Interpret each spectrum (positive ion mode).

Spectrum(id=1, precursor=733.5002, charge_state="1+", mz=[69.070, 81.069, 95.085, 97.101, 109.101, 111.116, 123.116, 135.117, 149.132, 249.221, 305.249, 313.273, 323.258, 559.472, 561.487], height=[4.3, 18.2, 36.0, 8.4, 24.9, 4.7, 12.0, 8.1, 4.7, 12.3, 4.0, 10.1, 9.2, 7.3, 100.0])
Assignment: C39H74O10P+; most likely C39H73O10P as [M+H]+. No structure assigned. Retention 1020 s.
Peaks:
- 561.487 C36H65O4+ (loss of C3H9O6P)
- 559.472 C36H63O4+ (loss of C3H11O6P)
- 323.258 C20H35O3+
- 313.273 C19H37O3+
- 305.249 C20H33O2+
- 249.221 C17H29O+
- 149.132 C11H17+
- 135.117 C10H15+
- 123.116 C9H15+
- 111.116 C8H15+
- 109.101 C8H13+
- 97.101 C7H13+
- 95.085 C7H11+
- 81.069 C6H9+
- 69.070 C5H9+

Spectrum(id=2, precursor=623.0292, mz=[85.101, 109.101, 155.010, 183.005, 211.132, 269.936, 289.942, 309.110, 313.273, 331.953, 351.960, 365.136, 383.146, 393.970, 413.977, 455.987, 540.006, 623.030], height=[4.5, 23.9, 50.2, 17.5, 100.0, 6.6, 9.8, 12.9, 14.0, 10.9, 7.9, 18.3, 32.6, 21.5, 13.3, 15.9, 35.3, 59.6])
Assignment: No annotation. Retention 1025 s.

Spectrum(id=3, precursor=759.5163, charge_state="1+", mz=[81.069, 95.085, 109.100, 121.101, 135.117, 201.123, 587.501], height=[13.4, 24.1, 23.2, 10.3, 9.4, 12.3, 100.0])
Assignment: C41H76O10P+; most likely C41H75O10P as [M+H]+. No structure assigned. Class: Glycerophospholipids. Retention 1028 s.
Peaks:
- 587.501 C38H67O4+ (loss of C3H9O6P)
- 135.117 C10H15+
- 121.101 C9H13+
- 109.100 C8H13+
- 95.085 C7H11+
- 81.069 C6H9+

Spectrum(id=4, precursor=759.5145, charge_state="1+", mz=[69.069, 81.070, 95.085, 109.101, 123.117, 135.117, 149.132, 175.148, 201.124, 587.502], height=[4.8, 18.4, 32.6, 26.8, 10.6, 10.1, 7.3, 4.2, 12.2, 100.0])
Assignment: C41H76O10P+; most likely C41H75O10P as [M+H]+. No structure assigned. Class: Glycerophospholipids. Retention 1030 s.
Peaks:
- 587.502 C38H67O4+ (loss of C3H9O6P)
- 175.148 C13H19+
- 149.132 C11H17+
- 135.117 C10H15+
- 123.117 C9H15+
- 109.101 C8H13+
- 95.085 C7H11+
- 81.070 C6H9+
- 69.069 C5H9+

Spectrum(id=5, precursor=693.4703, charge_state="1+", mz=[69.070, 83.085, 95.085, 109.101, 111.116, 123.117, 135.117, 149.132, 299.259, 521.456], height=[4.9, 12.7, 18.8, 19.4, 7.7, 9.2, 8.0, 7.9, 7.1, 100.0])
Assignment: C36H70O10P+; most likely C36H69O10P as [M+H]+. No structure assigned. Retention 1062 s.
Peaks:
- 521.456 C33H61O4+ (loss of C3H9O6P)
- 299.259 C18H35O3+
- 149.132 C11H17+
- 135.117 C10H15+
- 123.117 C9H15+
- 111.116 C8H15+
- 109.101 C8H13+
- 95.085 C7H11+
- 83.085 C6H11+
- 69.070 C5H9+

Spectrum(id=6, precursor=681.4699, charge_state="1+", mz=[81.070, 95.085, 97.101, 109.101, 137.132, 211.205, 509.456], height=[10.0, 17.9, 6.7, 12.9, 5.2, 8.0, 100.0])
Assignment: C35H70O10P+; most likely C35H69O10P as [M+H]+. No structure assigned. Class: Glycerophospholipids. Retention 1068 s.
Peaks:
- 509.456 C32H61O4+ (loss of C3H9O6P)
- 211.205 C14H27O+
- 137.132 C10H17+
- 109.101 C8H13+
- 97.101 C7H13+
- 95.085 C7H11+
- 81.070 C6H9+

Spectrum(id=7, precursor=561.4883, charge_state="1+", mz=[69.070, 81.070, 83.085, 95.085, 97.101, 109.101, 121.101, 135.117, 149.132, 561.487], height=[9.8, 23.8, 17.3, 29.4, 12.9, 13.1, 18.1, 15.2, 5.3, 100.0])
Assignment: Tentative composition C36H65O4+. Retention 1088 s.
Peaks:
- 561.487 C36H65O4+ (precursor)
- 149.132 C11H17+
- 135.117 C10H15+
- 121.101 C9H13+
- 109.101 C8H13+
- 97.101 C7H13+
- 95.085 C7H11+
- 83.085 C6H11+
- 81.070 C6H9+
- 69.070 C5H9+

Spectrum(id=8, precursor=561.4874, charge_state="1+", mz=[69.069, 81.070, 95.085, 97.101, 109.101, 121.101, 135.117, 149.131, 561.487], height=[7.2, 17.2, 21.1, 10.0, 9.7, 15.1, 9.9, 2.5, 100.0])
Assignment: Tentative composition C36H65O4+. Retention 1090 s.
Peaks:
- 561.487 C36H65O4+ (precursor)
- 135.117 C10H15+
- 121.101 C9H13+
- 109.101 C8H13+
- 97.101 C7H13+
- 95.085 C7H11+
- 81.070 C6H9+
- 69.069 C5H9+

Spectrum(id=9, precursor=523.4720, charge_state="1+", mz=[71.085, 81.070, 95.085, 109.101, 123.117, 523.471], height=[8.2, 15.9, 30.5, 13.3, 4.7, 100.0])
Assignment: Composition C33H63O4+; not identified further. Class: Glycerolipids. Retention 1093 s.
Peaks:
- 523.471 C33H63O4+ (precursor)
- 123.117 C9H15+
- 109.101 C8H13+
- 95.085 C7H11+
- 81.070 C6H9+
- 71.085 C5H11+

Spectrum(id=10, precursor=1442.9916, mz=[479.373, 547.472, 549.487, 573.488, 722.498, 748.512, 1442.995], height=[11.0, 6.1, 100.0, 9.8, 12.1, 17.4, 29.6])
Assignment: No confident match or formula. Retention 1105 s.

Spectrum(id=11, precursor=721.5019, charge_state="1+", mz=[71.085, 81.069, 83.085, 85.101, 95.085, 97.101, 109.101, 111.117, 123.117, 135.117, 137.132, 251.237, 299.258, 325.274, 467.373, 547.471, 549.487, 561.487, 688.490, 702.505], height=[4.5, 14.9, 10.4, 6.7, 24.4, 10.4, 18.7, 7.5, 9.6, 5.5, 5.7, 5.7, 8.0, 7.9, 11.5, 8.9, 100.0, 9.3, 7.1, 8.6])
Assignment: C38H74O10P+; most likely C38H73O10P as [M+H]+. No structure assigned. Class: Glycerophospholipids. Retention 1110 s.
Peaks:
- 561.487 C36H65O4+ (loss of C2H9O6P)
- 549.487 C35H65O4+ (loss of C3H9O6P)
- 547.471 C35H63O4+ (loss of C3H11O6P)
- 467.373 C28H51O5+
- 325.274 C20H37O3+
- 299.258 C18H35O3+
- 251.237 C17H31O+
- 137.132 C10H17+
- 135.117 C10H15+
- 123.117 C9H15+
- 111.117 C8H15+
- 109.101 C8H13+
- 97.101 C7H13+
- 95.085 C7H11+
- 85.101 C6H13+
- 83.085 C6H11+
- 81.069 C6H9+
- 71.085 C5H11+

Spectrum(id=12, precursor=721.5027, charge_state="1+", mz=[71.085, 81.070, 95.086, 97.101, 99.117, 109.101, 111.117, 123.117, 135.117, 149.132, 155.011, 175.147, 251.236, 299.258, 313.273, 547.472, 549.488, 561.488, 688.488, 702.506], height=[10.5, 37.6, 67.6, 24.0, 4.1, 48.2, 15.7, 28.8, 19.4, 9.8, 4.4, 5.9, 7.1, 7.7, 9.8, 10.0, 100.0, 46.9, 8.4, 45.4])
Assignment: C38H74O10P+; most likely C38H73O10P as [M+H]+. No structure assigned. Class: Glycerophospholipids. Retention 1119 s.
Peaks:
- 561.488 C36H65O4+ (loss of C2H9O6P)
- 549.488 C35H65O4+ (loss of C3H9O6P)
- 547.472 C35H63O4+ (loss of C3H11O6P)
- 313.273 C19H37O3+
- 299.258 C18H35O3+
- 251.236 C17H31O+
- 175.147 C13H19+
- 155.011 C3H8O5P+
- 149.132 C11H17+
- 135.117 C10H15+
- 123.117 C9H15+
- 111.117 C8H15+
- 109.101 C8H13+
- 99.117 C7H15+
- 97.101 C7H13+
- 95.086 C7H11+
- 81.070 C6H9+
- 71.085 C5H11+

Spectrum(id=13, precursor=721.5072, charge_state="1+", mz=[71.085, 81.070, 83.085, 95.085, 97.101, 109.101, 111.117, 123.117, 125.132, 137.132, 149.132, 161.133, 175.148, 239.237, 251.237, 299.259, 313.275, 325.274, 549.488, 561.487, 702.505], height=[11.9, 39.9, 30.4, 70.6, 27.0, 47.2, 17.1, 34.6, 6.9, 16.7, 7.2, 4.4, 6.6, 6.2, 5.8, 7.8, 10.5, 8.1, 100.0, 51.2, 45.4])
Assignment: C38H74O10P+; most likely C38H73O10P as [M+H]+. No structure assigned. Class: Glycerophospholipids. Retention 1119 s.
Peaks:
- 561.487 C36H65O4+ (loss of C2H9O6P)
- 549.488 C35H65O4+ (loss of C3H9O6P)
- 325.274 C20H37O3+
- 313.275 C19H37O3+
- 299.259 C18H35O3+
- 251.237 C17H31O+
- 239.237 C16H31O+
- 175.148 C13H19+
- 161.133 C12H17+
- 149.132 C11H17+
- 137.132 C10H17+
- 125.132 C9H17+
- 123.117 C9H15+
- 111.117 C8H15+
- 109.101 C8H13+
- 97.101 C7H13+
- 95.085 C7H11+
- 83.085 C6H11+
- 81.070 C6H9+
- 71.085 C5H11+

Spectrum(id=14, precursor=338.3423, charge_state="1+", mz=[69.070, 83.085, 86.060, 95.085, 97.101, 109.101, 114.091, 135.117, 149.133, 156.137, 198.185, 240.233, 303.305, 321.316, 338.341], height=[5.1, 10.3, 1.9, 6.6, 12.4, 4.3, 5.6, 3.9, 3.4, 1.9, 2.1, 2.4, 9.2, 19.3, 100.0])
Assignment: Tentative: FA 22:1 amide (C22H43NO, [M+H]+). Retention 1130 s.
Peaks:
- 338.341 C22H44NO+ (precursor)
- 321.316 C22H41O+ (loss of NH3)
- 303.305 C22H39+ (loss of H2O + NH3)
- 149.133 C11H17+ (loss of C11H27NO)
- 135.117 C10H15+
- 114.091 C6H12NO+
- 109.101 C8H13+
- 97.101 C7H13+
- 95.085 C7H11+
- 83.085 C6H11+
- 69.070 C5H9+

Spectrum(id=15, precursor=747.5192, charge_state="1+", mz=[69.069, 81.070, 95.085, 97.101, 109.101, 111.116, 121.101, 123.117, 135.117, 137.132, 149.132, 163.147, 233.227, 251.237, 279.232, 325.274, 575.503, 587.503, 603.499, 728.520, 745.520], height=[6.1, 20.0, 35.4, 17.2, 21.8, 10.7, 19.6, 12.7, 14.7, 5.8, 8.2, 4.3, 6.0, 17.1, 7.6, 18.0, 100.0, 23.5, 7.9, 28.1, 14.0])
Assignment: Tentative composition C40H76O10P+. Retention 1138 s.
Peaks:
- 603.499 C38H67O5+ (loss of C2H9O5P)
- 587.503 C38H67O4+ (loss of C2H9O6P)
- 575.503 C37H67O4+ (loss of C3H9O6P)
- 325.274 C20H37O3+
- 279.232 C18H31O2+
- 251.237 C17H31O+
- 233.227 C17H29+
- 163.147 C12H19+
- 149.132 C11H17+
- 137.132 C10H17+
- 135.117 C10H15+
- 123.117 C9H15+
- 121.101 C9H13+
- 111.116 C8H15+
- 109.101 C8H13+
- 97.101 C7H13+
- 95.085 C7H11+
- 81.070 C6H9+
- 69.069 C5H9+

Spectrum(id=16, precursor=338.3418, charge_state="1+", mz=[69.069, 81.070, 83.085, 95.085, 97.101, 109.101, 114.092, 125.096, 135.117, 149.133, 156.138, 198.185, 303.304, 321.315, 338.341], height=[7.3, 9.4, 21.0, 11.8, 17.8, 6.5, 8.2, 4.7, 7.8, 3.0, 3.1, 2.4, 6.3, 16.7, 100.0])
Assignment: [M+H]+ of C22H43NO. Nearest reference: FA 22:1 amide; the fit is partial. (fatty acid amide). Retention 1144 s.
Peaks:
- 338.341 C22H44NO+ (precursor)
- 321.315 C22H41O+ (loss of NH3)
- 303.304 C22H39+ (loss of H2O + NH3)
- 149.133 C11H17+ (loss of C11H27NO)
- 135.117 C10H15+
- 114.092 C6H12NO+
- 109.101 C8H13+
- 97.101 C7H13+
- 95.085 C7H11+
- 83.085 C6H11+
- 81.070 C6H9+
- 69.069 C5H9+

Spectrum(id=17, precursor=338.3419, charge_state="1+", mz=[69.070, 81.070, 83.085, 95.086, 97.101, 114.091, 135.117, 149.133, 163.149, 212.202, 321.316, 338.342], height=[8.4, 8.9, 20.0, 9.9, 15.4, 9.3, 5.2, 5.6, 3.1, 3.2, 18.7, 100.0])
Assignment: Tentative: FA 22:1 amide (C22H43NO, [M+H]+). Retention 1146 s.
Peaks:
- 338.342 C22H44NO+ (precursor)
- 321.316 C22H41O+ (loss of NH3)
- 149.133 C11H17+ (loss of C11H27NO)
- 135.117 C10H15+
- 114.091 C6H12NO+
- 97.101 C7H13+
- 95.086 C7H11+
- 83.085 C6H11+
- 81.070 C6H9+
- 69.070 C5H9+

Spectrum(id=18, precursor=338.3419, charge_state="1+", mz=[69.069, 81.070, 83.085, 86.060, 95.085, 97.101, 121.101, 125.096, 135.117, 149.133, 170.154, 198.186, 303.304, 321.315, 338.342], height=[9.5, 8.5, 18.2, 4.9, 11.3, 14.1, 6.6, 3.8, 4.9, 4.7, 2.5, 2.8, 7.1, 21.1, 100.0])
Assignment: [M+H]+ of C22H43NO. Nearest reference: FA 22:1 amide; the fit is partial. Retention 1147 s.
Peaks:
- 338.342 C22H44NO+ (precursor)
- 321.315 C22H41O+ (loss of NH3)
- 303.304 C22H39+ (loss of H2O + NH3)
- 149.133 C11H17+ (loss of C11H27NO)
- 135.117 C10H15+
- 121.101 C9H13+
- 97.101 C7H13+
- 95.085 C7H11+
- 83.085 C6H11+
- 81.070 C6H9+
- 69.069 C5H9+

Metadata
Source: Pleionea
Instrument: impact II
This injection: strain: CnH1-48; extract: Lyophilized; medium: agar
Dataset: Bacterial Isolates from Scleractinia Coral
